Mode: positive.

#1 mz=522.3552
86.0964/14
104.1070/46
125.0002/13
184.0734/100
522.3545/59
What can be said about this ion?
Lipid: LPC 18:1 (C26H52NO7P, [M+H]+). The chain is known only by its carbons and double bonds. Retention 727 s.
Fragment ions: 522.3545 C26H53NO7P+ (precursor); 184.0734 C5H15NO4P+; 125.0002 C2H6O4P+; 104.1070 C5H14NO+; 86.0964 C5H12N+

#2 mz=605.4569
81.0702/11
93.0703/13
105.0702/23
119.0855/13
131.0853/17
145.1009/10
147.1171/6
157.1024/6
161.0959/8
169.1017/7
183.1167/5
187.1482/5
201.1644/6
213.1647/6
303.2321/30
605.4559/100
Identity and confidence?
Composition C40H61O4+; not identified further. Retention 730 s.
Fragment ions: 605.4559 C40H61O4+ (precursor); 303.2321 C20H31O2+; 213.1647 C16H21+; 201.1644 C15H21+; 187.1482 C14H19+; 183.1167 C14H15+; 169.1017 C13H13+; 161.0959 C11H13O+; 147.1171 C11H15+; 145.1009 C11H13+; 131.0853 C10H11+; 119.0855 C9H11+; 105.0702 C8H9+; 93.0703 C7H9+; 81.0702 C6H9+

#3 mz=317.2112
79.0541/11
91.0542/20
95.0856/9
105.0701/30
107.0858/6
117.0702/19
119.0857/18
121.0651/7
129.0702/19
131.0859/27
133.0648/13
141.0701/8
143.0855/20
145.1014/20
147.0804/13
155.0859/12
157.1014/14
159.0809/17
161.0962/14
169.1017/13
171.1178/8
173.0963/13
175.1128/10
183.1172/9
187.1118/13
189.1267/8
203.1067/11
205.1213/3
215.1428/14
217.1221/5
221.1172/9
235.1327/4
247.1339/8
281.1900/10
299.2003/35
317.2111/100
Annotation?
Level 3: C20H28O3 | [M+H]+ | CCCCC=CC=CC1=C(C=CCCCCC(=O)O)CCC1=O or isomer. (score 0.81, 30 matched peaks). Retention 732 s.
Fragment ions: 317.2111 C20H29O3+ (precursor); 299.2003 C20H27O2+ loss of H2O; 281.1900 C20H25O+ loss of 2 H2O; 215.1428 C15H19O+ loss of C5H10O2; 203.1067 C13H15O2+ loss of C7H14O; 189.1267 C13H17O+ loss of C7H12O2; 187.1118 C13H15O+ loss of C7H14O2; 183.1172 C14H15+ loss of C6H14O3; 175.1128 C12H15O+ loss of C8H14O2; 173.0963 C12H13O+ loss of C8H16O2; 171.1178 C13H15+ loss of C7H14O3; 169.1017 C13H13+ loss of C7H16O3; 161.0962 C11H13O+ loss of C9H16O2; 159.0809 C11H11O+ loss of C9H18O2; 157.1014 C12H13+ loss of C8H16O3; 155.0859 C12H11+ loss of C8H18O3; 147.0804 C10H11O+ loss of C10H18O2; 145.1014 C11H13+ loss of C9H16O3; 143.0855 C11H11+ loss of C9H18O3; 141.0701 C11H9+ loss of C9H20O3; 133.0648 C9H9O+ loss of C11H20O2; 131.0859 C10H11+ loss of C10H18O3; 129.0702 C10H9+ loss of C10H20O3; 121.0651 C8H9O+ loss of C12H20O2; 119.0857 C9H11+ loss of C11H18O3; 117.0702 C9H9+; 105.0701 C8H9+; 95.0856 C7H11+; 91.0542 C7H7+; 79.0541 C6H7+

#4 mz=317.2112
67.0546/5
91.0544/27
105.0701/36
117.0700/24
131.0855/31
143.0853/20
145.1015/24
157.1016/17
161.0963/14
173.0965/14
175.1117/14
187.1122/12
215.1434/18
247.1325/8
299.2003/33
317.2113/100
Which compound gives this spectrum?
Composition C20H29O3+; not identified further. Retention 734 s.
Fragment ions: 317.2113 C20H29O3+ (precursor); 299.2003 C20H27O2+ loss of H2O; 247.1325 C15H19O3+ loss of C5H10; 215.1434 C15H19O+ loss of C5H10O2; 187.1122 C13H15O+ loss of C7H14O2; 175.1117 C12H15O+ loss of C8H14O2; 173.0965 C12H13O+ loss of C8H16O2; 161.0963 C11H13O+ loss of C9H16O2; 157.1016 C12H13+ loss of C8H16O3; 145.1015 C11H13+ loss of C9H16O3; 143.0853 C11H11+ loss of C9H18O3; 131.0855 C10H11+ loss of C10H18O3; 117.0700 C9H9+; 105.0701 C8H9+; 91.0544 C7H7+; 67.0546 C5H7+

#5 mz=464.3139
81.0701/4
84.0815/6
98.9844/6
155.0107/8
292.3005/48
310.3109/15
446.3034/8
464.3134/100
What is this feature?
[M+H]+ of LPE O-18:2, C23H46NO6P; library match, given at the level the spectrum supports. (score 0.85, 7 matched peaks). Retention 735 s.
Fragment ions: 464.3134 C23H47NO6P+ (precursor); 310.3109 C20H40NO+ loss of C3H7O5P; 292.3005 C20H38N+ loss of C3H9O6P; 155.0107 C3H8O5P+; 98.9844 H4O4P+; 84.0815 C5H10N+; 81.0701 C6H9+

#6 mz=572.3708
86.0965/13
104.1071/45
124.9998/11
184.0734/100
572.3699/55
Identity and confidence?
[M+H]+ of LPC 22:4, C30H54NO7P (rule-based lipid annotation). Retention 736 s.
Fragment ions: 572.3699 C30H55NO7P+ (precursor); 184.0734 C5H15NO4P+; 124.9998 C2H6O4P+; 104.1071 C5H14NO+; 86.0965 C5H12N+

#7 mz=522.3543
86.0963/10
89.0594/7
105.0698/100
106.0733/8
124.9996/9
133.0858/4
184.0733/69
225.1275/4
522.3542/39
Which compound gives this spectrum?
Composition C26H53NO7P+; not identified further. Retention 737 s.
Fragment ions: 522.3542 C26H53NO7P+ (precursor); 225.1275 C16H17O+; 184.0733 C5H15NO4P+; 124.9996 C2H6O4P+; 105.0698 C8H9+; 86.0963 C5H12N+

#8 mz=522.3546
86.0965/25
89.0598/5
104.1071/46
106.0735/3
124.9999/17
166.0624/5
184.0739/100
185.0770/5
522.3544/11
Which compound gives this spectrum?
lysophosphatidylcholine; LPC 18:1; C26H52NO7P; [M+H]+. The chain is known only by its carbons and double bonds. Retention 742 s.
Fragment ions: 522.3544 C26H53NO7P+ (precursor); 184.0739 C5H15NO4P+; 166.0624 C5H13NO3P+; 124.9999 C2H6O4P+; 104.1071 C5H14NO+; 86.0965 C5H12N+

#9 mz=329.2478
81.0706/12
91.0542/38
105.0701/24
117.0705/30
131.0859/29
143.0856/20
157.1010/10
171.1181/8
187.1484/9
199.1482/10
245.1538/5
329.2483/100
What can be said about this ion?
Composition C22H33O2+; not identified further. Retention 772 s.
Fragment ions: 329.2483 C22H33O2+ (precursor); 245.1538 C16H21O2+ loss of C6H12; 199.1482 C15H19+ loss of C7H14O2; 187.1484 C14H19+ loss of C8H14O2; 171.1181 C13H15+ loss of C9H18O2; 157.1010 C12H13+ loss of C10H20O2; 143.0856 C11H11+ loss of C11H22O2; 131.0859 C10H11+ loss of C12H22O2; 117.0705 C9H9+; 105.0701 C8H9+; 91.0542 C7H7+; 81.0706 C6H9+

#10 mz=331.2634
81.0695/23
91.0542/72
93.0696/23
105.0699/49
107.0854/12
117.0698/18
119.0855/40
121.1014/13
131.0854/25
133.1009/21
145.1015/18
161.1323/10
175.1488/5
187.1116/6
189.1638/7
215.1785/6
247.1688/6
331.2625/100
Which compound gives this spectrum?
Composition C22H35O2+; not identified further. Retention 779 s.
Fragment ions: 331.2625 C22H35O2+ (precursor); 247.1688 C16H23O2+ loss of C6H12; 189.1638 C14H21+ loss of C8H14O2; 187.1116 C13H15O+ loss of C9H20O; 175.1488 C13H19+ loss of C9H16O2; 161.1323 C12H17+ loss of C10H18O2; 145.1015 C11H13+ loss of C11H22O2; 133.1009 C10H13+ loss of C12H22O2; 131.0854 C10H11+; 121.1014 C9H13+; 119.0855 C9H11+; 117.0698 C9H9+; 107.0854 C8H11+; 105.0699 C8H9+; 93.0696 C7H9+; 91.0542 C7H7+; 81.0695 C6H9+

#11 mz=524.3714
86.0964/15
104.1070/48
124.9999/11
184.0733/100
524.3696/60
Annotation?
[M+H]+ of LPC 18:0, C26H54NO7P (rule-based lipid annotation). Retention 779 s.
Fragment ions: 524.3696 C26H55NO7P+ (precursor); 184.0733 C5H15NO4P+; 124.9999 C2H6O4P+; 104.1070 C5H14NO+; 86.0964 C5H12N+

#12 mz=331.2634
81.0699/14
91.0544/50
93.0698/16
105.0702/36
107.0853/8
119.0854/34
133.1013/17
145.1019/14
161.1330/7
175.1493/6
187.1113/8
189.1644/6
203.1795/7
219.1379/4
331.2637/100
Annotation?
Composition C22H35O2+; not identified further. Retention 781 s.
Fragment ions: 331.2637 C22H35O2+ (precursor); 219.1379 C14H19O2+ loss of C8H16; 203.1795 C15H23+ loss of C7H12O2; 189.1644 C14H21+ loss of C8H14O2; 187.1113 C13H15O+ loss of C9H20O; 175.1493 C13H19+ loss of C9H16O2; 161.1330 C12H17+ loss of C10H18O2; 145.1019 C11H13+ loss of C11H22O2; 133.1013 C10H13+ loss of C12H22O2; 119.0854 C9H11+; 107.0853 C8H11+; 105.0702 C8H9+; 93.0698 C7H9+; 91.0544 C7H7+; 81.0699 C6H9+

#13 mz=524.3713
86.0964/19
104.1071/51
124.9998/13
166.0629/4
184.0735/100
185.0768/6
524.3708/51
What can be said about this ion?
[M+H]+ of LPC 18:0, C26H54NO7P (rule-based lipid annotation). Retention 782 s.
Fragment ions: 524.3708 C26H55NO7P+ (precursor); 184.0735 C5H15NO4P+; 166.0629 C5H13NO3P+; 124.9998 C2H6O4P+; 104.1071 C5H14NO+; 86.0964 C5H12N+

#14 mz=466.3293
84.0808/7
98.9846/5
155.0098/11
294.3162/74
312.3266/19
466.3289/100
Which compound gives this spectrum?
LPE O-18:1, C23H48NO6P, [M+H]+ (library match). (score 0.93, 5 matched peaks). Retention 793 s.
Fragment ions: 466.3289 C23H49NO6P+ (precursor); 312.3266 C20H42NO+ loss of C3H7O5P; 294.3162 C20H40N+ loss of C3H9O6P; 155.0098 C3H8O5P+; 98.9846 H4O4P+; 84.0808 C5H10N+

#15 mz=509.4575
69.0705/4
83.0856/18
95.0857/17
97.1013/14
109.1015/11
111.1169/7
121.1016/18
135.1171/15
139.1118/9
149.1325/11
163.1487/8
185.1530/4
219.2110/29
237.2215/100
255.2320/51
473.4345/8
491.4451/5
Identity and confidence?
Composition C32H61O4+; not identified further. Retention 872 s.
Fragment ions: 491.4451 C32H59O3+ loss of H2O; 473.4345 C32H57O2+ loss of 2 H2O; 255.2320 C16H31O2+; 237.2215 C16H29O+; 219.2110 C16H27+; 185.1530 C11H21O2+; 163.1487 C12H19+; 149.1325 C11H17+; 139.1118 C9H15O+; 135.1171 C10H15+; 121.1016 C9H13+; 111.1169 C8H15+; 109.1015 C8H13+; 97.1013 C7H13+; 95.0857 C7H11+; 83.0856 C6H11+

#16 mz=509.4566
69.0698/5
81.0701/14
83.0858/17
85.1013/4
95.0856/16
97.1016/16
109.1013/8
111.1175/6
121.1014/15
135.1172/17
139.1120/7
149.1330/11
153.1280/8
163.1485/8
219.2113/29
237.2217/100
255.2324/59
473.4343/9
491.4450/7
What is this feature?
Composition C32H61O4+; not identified further. Retention 873 s.
Fragment ions: 491.4450 C32H59O3+ loss of H2O; 473.4343 C32H57O2+ loss of 2 H2O; 255.2324 C16H31O2+; 237.2217 C16H29O+; 219.2113 C16H27+; 163.1485 C12H19+; 153.1280 C10H17O+; 149.1330 C11H17+; 139.1120 C9H15O+; 135.1172 C10H15+; 121.1014 C9H13+; 111.1175 C8H15+; 109.1013 C8H13+; 97.1016 C7H13+; 95.0856 C7H11+; 85.1013 C6H13+; 83.0858 C6H11+; 81.0701 C6H9+; 69.0698 C5H9+

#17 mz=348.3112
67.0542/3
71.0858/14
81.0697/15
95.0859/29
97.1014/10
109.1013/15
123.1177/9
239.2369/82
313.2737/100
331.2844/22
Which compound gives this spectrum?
C19H38O4, seen as [M+NH4]+: MG 16:0. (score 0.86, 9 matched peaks). Retention 876 s.
Fragment ions: 331.2844 C19H39O4+ loss of NH3; 313.2737 C19H37O3+ loss of H2O + NH3; 239.2369 C16H31O+ loss of C3H11NO3; 123.1177 C9H15+; 109.1013 C8H13+; 97.1014 C7H13+; 95.0859 C7H11+; 81.0697 C6H9+; 71.0858 C5H11+

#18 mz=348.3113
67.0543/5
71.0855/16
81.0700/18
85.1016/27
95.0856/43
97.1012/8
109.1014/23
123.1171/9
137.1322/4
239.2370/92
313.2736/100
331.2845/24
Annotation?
C19H38O4, seen as [M+NH4]+: MG 16:0. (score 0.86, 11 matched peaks). Retention 883 s.
Fragment ions: 331.2845 C19H39O4+ loss of NH3; 313.2736 C19H37O3+ loss of H2O + NH3; 239.2370 C16H31O+ loss of C3H11NO3; 137.1322 C10H17+; 123.1171 C9H15+; 109.1014 C8H13+; 97.1012 C7H13+; 95.0856 C7H11+; 85.1016 C6H13+; 81.0700 C6H9+; 71.0855 C5H11+

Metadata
Organism: Mus musculus
Acquired on: impact II
Preparation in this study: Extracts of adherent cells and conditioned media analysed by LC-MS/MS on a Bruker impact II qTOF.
Sample: dose: MOI 20; time: 24 h post exposure; material: conditioned medium; strain: RAW264.7; treatment: exposed to B. thailandensis
Title: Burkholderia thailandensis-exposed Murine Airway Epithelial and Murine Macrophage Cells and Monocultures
